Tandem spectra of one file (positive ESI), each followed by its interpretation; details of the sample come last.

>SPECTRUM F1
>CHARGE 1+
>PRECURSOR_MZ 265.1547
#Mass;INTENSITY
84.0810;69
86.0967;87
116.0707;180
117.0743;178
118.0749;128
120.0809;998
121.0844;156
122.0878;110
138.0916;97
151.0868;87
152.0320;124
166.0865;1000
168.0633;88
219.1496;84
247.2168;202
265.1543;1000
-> Likely formula C14H20N2O3 ([M+H]+, ion C14H21N2O3+). Likely class: Carboxylic acids and derivatives. (p = 0.95). Retention time: 1.8 min.
Possible structures for C14H20N2O3 [M+H]+ (probability): Valylphenylalanine, CC(C)C(N)C(=O)NC(Cc1ccccc1)C(=O)O, p=0.30 | other, p=0.70
Fragment ions: m/z 84.0810 C5H10N+ | m/z 86.0967 C5H12N+ | m/z 116.0707 C5H10NO2+ | m/z 120.0809 C8H10N+ | m/z 138.0916 C8H12NO+ | m/z 151.0868 C8H11N2O+ | m/z 166.0865 C9H12NO2+ loss of C5H9NO | m/z 219.1496 C13H19N2O+ loss of CH2O2 | m/z 265.1543 precursor

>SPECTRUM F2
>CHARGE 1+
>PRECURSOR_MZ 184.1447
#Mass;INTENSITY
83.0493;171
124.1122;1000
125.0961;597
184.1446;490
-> Likely formula C9H17N3O ([M+H]+, ion C9H18N3O+). (p = 0.96). Retention time: 1.9 min.
Fragment ions: m/z 83.0493 C5H7O+ | m/z 124.1122 C8H14N+ loss of CH4N2O | m/z 125.0961 C8H13O+ loss of CH5N3 | m/z 184.1446 precursor

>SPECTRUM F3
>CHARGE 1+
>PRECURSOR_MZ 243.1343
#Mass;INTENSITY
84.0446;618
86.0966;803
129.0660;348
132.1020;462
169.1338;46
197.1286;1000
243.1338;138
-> Likely formula C11H18N2O4 ([M+H]+, ion C11H19N2O4+). Likely class: Carboxylic acids and derivatives. (p = 0.84). Retention time: 1.9 min.
Possible structures for C11H18N2O4 [M+H]+ (probability): 3-(5-butan-2-yl-3,6-dioxopiperazin-2-yl)propanoic acid, CCC(C)C1NC(=O)C(CCC(=O)O)NC1=O, p=0.07 | PyroglutamylIsoleucine, CCC(C)C(NC(=O)C1CCC(=O)N1)C(=O)O, p=0.06 | Pyroglutamylleucine, CC(C)CC(NC(=O)C1CCC(=O)N1)C(=O)O, p=0.05 | other, p=0.82
Fragment ions: m/z 84.0446 C4H6NO+ | m/z 86.0966 C5H12N+ | m/z 129.0660 C5H9N2O2+ | m/z 132.1020 C6H14NO2+ | m/z 169.1338 C9H17N2O+ loss of C2H2O3 | m/z 197.1286 C10H17N2O2+ loss of CH2O2 | m/z 243.1338 precursor

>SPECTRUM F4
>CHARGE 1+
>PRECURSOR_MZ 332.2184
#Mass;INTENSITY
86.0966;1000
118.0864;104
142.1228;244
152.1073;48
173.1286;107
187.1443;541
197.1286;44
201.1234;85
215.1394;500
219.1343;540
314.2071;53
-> Likely formula C15H29N3O5 ([M+H]+, ion C15H30N3O5+). Likely class: Polypeptides. (p = 1.00). Retention time: 1.9 min.
Possible structures for C15H29N3O5 [M+H]+ (probability): Ile-Thr-Val, CCC(C)C(N)C(=O)NC(C(=O)NC(C(=O)O)C(C)C)C(C)O, p=0.28 | Leu-Thr-Val, CC(C)CC(N)C(=O)NC(C(=O)NC(C(=O)O)C(C)C)C(C)O, p=0.18 | other, p=0.54
Fragment ions: m/z 86.0966 C5H12N+ | m/z 118.0864 C5H12NO2+ | m/z 142.1228 C8H16NO+ | m/z 152.1073 C9H14NO+ | m/z 173.1286 C8H17N2O2+ | m/z 187.1443 C9H19N2O2+ | m/z 197.1286 C10H17N2O2+ | m/z 201.1234 C9H17N2O3+ | m/z 215.1394 C10H19N2O3+ | m/z 219.1343 C9H19N2O4+ | m/z 314.2071 C15H28N3O4+ loss of H2O

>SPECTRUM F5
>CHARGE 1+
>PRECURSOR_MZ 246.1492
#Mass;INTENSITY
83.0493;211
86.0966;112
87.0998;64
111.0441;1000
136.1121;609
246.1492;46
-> Likely formula C15H19NO2 ([M+H]+, ion C15H20NO2+). Likely class: Benzene and substituted derivatives. (p = 0.98). Retention time: 1.9 min.
Possible structures for C15H19NO2 [M+H]+ (probability): [5-[(1-phenylpropan-2-ylamino)methyl]furan-2-yl]methanol, CC(Cc1ccccc1)NCc1ccc(CO)o1, p=0.30 | [5-[(3-phenylpropylamino)methyl]furan-2-yl]methanol, OCc1ccc(CNCCCc2ccccc2)o1, p=0.09 | [5-[[methyl(2-phenylethyl)amino]methyl]furan-2-yl]methanol, CN(CCc1ccccc1)Cc1ccc(CO)o1, p=0.05 | other, p=0.56
Fragment ions: m/z 83.0493 C5H7O+ | m/z 86.0966 C5H12N+ | m/z 111.0441 C6H7O2+ | m/z 136.1121 C9H14N+ | m/z 246.1492 precursor

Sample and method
Sample origin: Amycolatopsis
MS platform: Q-Exactive
Preparation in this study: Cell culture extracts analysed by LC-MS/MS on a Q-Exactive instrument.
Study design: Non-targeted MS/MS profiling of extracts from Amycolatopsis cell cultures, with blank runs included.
This injection: method: Q-Exactive LC-MS/MS; material: cell culture extract
Study: Amycolatopsis Extracts
Repository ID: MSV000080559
